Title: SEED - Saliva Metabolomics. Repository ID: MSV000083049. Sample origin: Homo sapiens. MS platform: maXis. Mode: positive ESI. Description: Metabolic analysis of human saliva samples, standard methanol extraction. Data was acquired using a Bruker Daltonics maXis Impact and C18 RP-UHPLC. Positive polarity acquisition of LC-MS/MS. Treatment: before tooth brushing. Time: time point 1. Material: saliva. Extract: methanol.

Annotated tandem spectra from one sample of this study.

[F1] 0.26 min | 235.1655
strong (>30%): 100.0765 [C5H10NO+] 101.0599 [C5H9O2+] 118.0867 [C5H12NO2+]
medium (5-30%): 72.0815 [C4H10N+] 83.0500 [C5H7O+] 116.0704 [C5H10NO2+] 119.0901 142.0883 182.1176 [C10H16NO2+ (loss of 2 H2O + NH3)] 200.1281 [C10H18NO3+ (loss of H2O + NH3)]
Result: Composition C10H23N2O4+; not identified further. Confidence 1.00.

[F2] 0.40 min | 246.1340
strong (>30%): 84.0810 [C5H10N+] 100.0760 [C5H10NO+] 101.0603 [C5H9O2+] 112.0758 [C6H10NO+] 113.0350 142.0861 [C7H12NO2+] 210.1125 [C11H16NO3+ (loss of 2 H2O)] 228.1229 [C11H18NO4+ (loss of H2O)] 246.1340 [C11H20NO5+ (precursor)]
medium (5-30%): 126.0915 [C7H12NO+]
Result: Composition C11H20NO5+; not identified further. Confidence 0.98.

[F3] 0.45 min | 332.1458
strong (>30%): 116.0709 [C5H10NO2+] 126.0555 [C6H8NO2+] 171.0762 [C7H11N2O3+]
medium (5-30%): 70.0656 [C4H8N+] 84.0449 [C4H6NO+] 102.0549 [C4H8NO2+] 118.0863 [C5H12NO2+] 144.0646 189.0872 [C7H13N2O4+] 203.1030 [C8H15N2O4+]
Result: C13H22N3O7+; most likely C13H21N3O7 as [M+H]+. No structure assigned. Confidence 0.97.

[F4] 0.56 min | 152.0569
strong (>30%): 92.0499 108.0445 110.0351 [C4H4N3O+ (loss of CH2N2)] 110.0600 [C4H6N4+•] 135.0304 [C5H3N4O+ (loss of NH3)] 136.0391 [C5H4N4O+•]
medium (5-30%): 80.0506 122.0229 [C4H2N4O+•] 126.0551 152.0570 [C5H6N5O+ (precursor)]
Result: Composition C5H6N5O+; not identified further. Confidence 1.00.

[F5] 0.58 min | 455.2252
strong (>30%): 127.0869 [C6H11N2O+] 155.0818 [C7H11N2O2+]
medium (5-30%): 70.0655 [C4H8N+] 128.0899 129.1026 [C6H13N2O+] 186.0882 [C7H12N3O3+] 226.1191 [C10H16N3O3+] 252.1346 [C12H18N3O3+] 301.1510 [C12H21N4O5+] 398.2041 [C17H28N5O6+ (loss of C2H3NO)]
Result: C19H31N6O7+; most likely C19H30N6O7 as [M+H]+. No structure assigned. Likely class: Polypeptides. Confidence 0.95.
Candidates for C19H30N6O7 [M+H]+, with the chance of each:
NCC(=O)N1CCCC1C(=O)N1CCCC1C(=O)NC(CCC(N)=O)C(=O)NCC(=O)O (in silico): 0.21
none of these: 0.79

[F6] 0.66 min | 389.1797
strong (>30%): 195.0744 [C7H12N2NaO3+] 292.1270 [C12H19N3NaO4+ (loss of C5H7NO)] 389.1795 [C17H26N4NaO5+ (precursor)]
medium (5-30%): 138.0530 [C5H9NNaO2+] 235.1055 [C10H16N2NaO3+] 293.1300 361.1863 [C16H26N4NaO4+ (loss of CO)]
weak (<5%): 177.0639 [C7H10N2NaO2+] 196.0771 274.1169 [C12H17N3NaO3+]
Result: C17H26N4NaO5+; most likely C17H26N4O5 as [M+Na]+. No structure assigned. Likely class: Polypeptides. Confidence 0.94.
Candidates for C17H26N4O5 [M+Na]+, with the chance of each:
NCC(=O)N1CCCC1C(=O)N1CCCC1C(=O)N1CCCC1C(=O)O: 0.53
none of these: 0.47

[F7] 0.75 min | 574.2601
strong (>30%): 574.2597 [C24H37N7NaO8+ (precursor)]
medium (5-30%): 471.2318 517.2386 [C22H34N6NaO7+ (loss of C2H3NO)]
weak (<5%): 292.1293 389.1787 472.2224 [C23H30N5O6+] 499.2290 [C22H32N6NaO6+ (loss of C2H5NO2)] 500.2167 [C24H30N5O7+ (loss of H7N2NaO)] 518.2448 557.2406
Result: C24H37N7NaO8+; most likely C24H37N7O8 as [M+Na]+. No structure assigned. Likely class: Polypeptides. This ion alone may not settle the call. Confidence 0.90.

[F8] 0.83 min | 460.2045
strong (>30%): 116.0718 [C5H10NO2+] 127.0871 [C6H11N2O+] 155.0813 [C7H11N2O2+] 159.0767 [C6H11N2O3+] 187.0711 [C7H11N2O4+] 244.0948 [C11H16O6+•] 244.1296 [C10H18N3O4+]
medium (5-30%): 126.0540 [C4H6N4O+•] 141.0654 [C6H9N2O2+] 345.1393
Result: C18H30N5O9+; most likely C18H29N5O9 as [M+H]+. No structure assigned. Confidence 0.95.
Candidates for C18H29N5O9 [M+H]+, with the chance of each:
CC(O)C(NC(=O)CNC(=O)C(CCC(=O)O)NC(=O)CN)C(=O)N1CCCC1C(=O)O (in silico): 0.16
none of these: 0.84

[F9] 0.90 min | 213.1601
strong (>30%): 70.0655 [C4H8N+] 72.0815 [C4H10N+] 103.0550 [C8H7+] 110.0716 116.0703 [C5H10NO2+ (loss of C6H11N)] 120.0812 [C8H10N+ (loss of C3H11NO2)]
medium (5-30%): 83.0613 [C4H7N2+] 86.0973 [C5H12N+] 91.0541 [C7H7+] 136.0757 [C8H10NO+ (loss of C3H11NO)]
Result: Composition C11H21N2O2+; not identified further. Likely class: Carboxylic acids and derivatives. Confidence 0.99.

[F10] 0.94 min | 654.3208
strong (>30%): 244.1294 [C10H18N3O4+] 341.1820
medium (5-30%): 147.0765 [C5H11N2O3+] 186.0880 [C7H12N3O3+] 245.1325 314.1461 342.1852
weak (<5%): 101.0713 [C4H9N2O+] 411.1991
Result: C27H44N9O10+; most likely C27H43N9O10 as [M+H]+. No structure assigned. Likely class: Polypeptides. Confidence 0.98.
Candidates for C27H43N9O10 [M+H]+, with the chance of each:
NCC(=O)NC(CCC(N)=O)C(=O)NC(CCC(N)=O)C(=O)N1CCCC1C(=O)N1CCCC1C(=O)NC(CCC(N)=O)C(=O)O (in silico): 0.13
none of these: 0.87

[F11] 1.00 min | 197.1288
strong (>30%): 100.0760 [C5H10NO+ (loss of C5H7NO)]
medium (5-30%): 97.0762 [C5H9N2+] 197.1282 [C10H17N2O2+ (precursor)]
Result: C10H17N2O2+; most likely C10H16N2O2 as [M+H]+. No structure assigned. Confidence 0.91.

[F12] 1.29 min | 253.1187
strong (>30%): 120.0807 [C8H10N+]
medium (5-30%): 84.0823 103.0541 [C8H7+] 110.0696 121.0842 131.0497 [C9H7O+] 144.0801 152.0821 166.0858 [C9H12NO2+ (loss of C3H5NO2)] 178.0600
Result: C12H17N2O4+; most likely C12H16N2O4 as [M+H]+. No structure assigned. Likely class: Carboxylic acids and derivatives. Confidence 0.99.
Candidates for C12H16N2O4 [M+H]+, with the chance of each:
Ser-phe, NC(CO)C(=O)NC(Cc1ccccc1)C(=O)O: 0.13
H-Phe-Ser-OH, NC(Cc1ccccc1)C(=O)NC(CO)C(=O)O: 0.05
none of these: 0.82

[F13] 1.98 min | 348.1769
strong (>30%): 84.0446 [C4H6NO+] 86.0969 [C5H12N+] 102.0559 [C4H8NO2+] 126.0549 [C6H8NO2+] 132.1021 [C6H14NO2+] 171.0762 [C7H11N2O3+] 173.1281 [C8H17N2O2+] 219.1343 [C9H19N2O4+]
medium (5-30%): 154.0495 [C7H8NO3+] 189.0870 [C7H13N2O4+]
Result: C14H26N3O7+; most likely C14H25N3O7 as [M+H]+. No structure assigned. Likely class: Polypeptides. Confidence 0.96.
Candidates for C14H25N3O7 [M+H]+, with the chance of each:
Glu-Ser-Leu, CC(C)CC(NC(=O)C(CO)NC(=O)C(N)CCC(=O)O)C(=O)O: 0.10
Glu-Ser-Ile, CCC(C)C(NC(=O)C(CO)NC(=O)C(N)CCC(=O)O)C(=O)O: 0.04
none of these: 0.86

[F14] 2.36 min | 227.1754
strong (>30%): 86.0973 [C5H12N+]
medium (5-30%): 70.0657 [C4H8N+] 84.0815 [C5H10N+] 93.0455 [C5H5N2+] 110.0721 116.0709 [C5H10NO2+] 120.0806 [C8H10N+]
weak (<5%): 136.0860 153.0446
Result: Composition C12H23N2O2+; not identified further. Likely class: Carboxylic acids and derivatives. Confidence 0.99.

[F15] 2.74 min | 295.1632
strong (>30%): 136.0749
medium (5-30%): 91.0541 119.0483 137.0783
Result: No annotation.

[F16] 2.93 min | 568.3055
strong (>30%): 266.1120 283.1390 [C10H17N7O3+•] 286.1748 383.2272
medium (5-30%): 70.0653 [C4H8N+] 244.1275 335.1696 363.1653 384.2302 550.2944 [C29H37FN7O3+ (loss of H2O)]
Result: C29H39FN7O4+ fits the precursor and fragments; [M+H]+ of C29H38FN7O4. Structure not assigned.

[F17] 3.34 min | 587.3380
strong (>30%): 157.0959 185.0913 [C6H11N5O2+•] 254.1122 272.1232 357.2120 [C15H33O9+] 367.1964 385.2048 [C12H29N6O8+]
medium (5-30%): 470.2939 498.2895 587.3384 [C26H47N6O9+ (precursor)]
Result: C26H47N6O9+; most likely C26H46N6O9 as [M+H]+. No structure assigned. Likely class: Polypeptides. Confidence 0.96.

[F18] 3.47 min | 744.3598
strong (>30%): 244.1288
medium (5-30%): 147.0760 [C5H11N2O3+] 183.1480 211.1439 226.1179 245.1319 258.1086 [C16H14F2N+] 389.1810 614.2908 632.3040
Result: Level 4: C39H44F3N9O3 | [M+H]+.

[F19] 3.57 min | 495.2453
strong (>30%): 86.0967 [C5H12N+] 120.0802 [C8H10N+] 166.0857 [C7H10N4O+•] 171.0764 [C7H11N2O3+] 173.1280 [C8H17N2O2+] 181.0598 189.0867 [C7H13N2O4+] 199.0712 [C8H11N2O4+] 217.0815 [C8H13N2O5+]
medium (5-30%): 279.1696
Result: C23H35N4O8+; most likely C23H34N4O8 as [M+H]+. No structure assigned. Likely class: Polypeptides. Confidence 0.95.
Candidates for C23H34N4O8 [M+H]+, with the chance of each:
CC(C)CC(NC(=O)C(CO)NC(=O)C(N)CCC(=O)O)C(=O)NC(Cc1ccccc1)C(=O)O (in silico): 0.20
none of these: 0.80

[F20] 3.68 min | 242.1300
strong (>30%): 168.0571 [C9H11ClN+ (loss of C4H10O)]
medium (5-30%): 115.0541 [C9H7+] 116.0616 [C9H8+•] 133.0880 151.0305 153.0298 169.0601 170.0542
weak (<5%): 132.0805 [C9H10N+]
Result: Composition C13H21ClNO+; not identified further. This ion alone may not settle the call. Confidence 0.98.
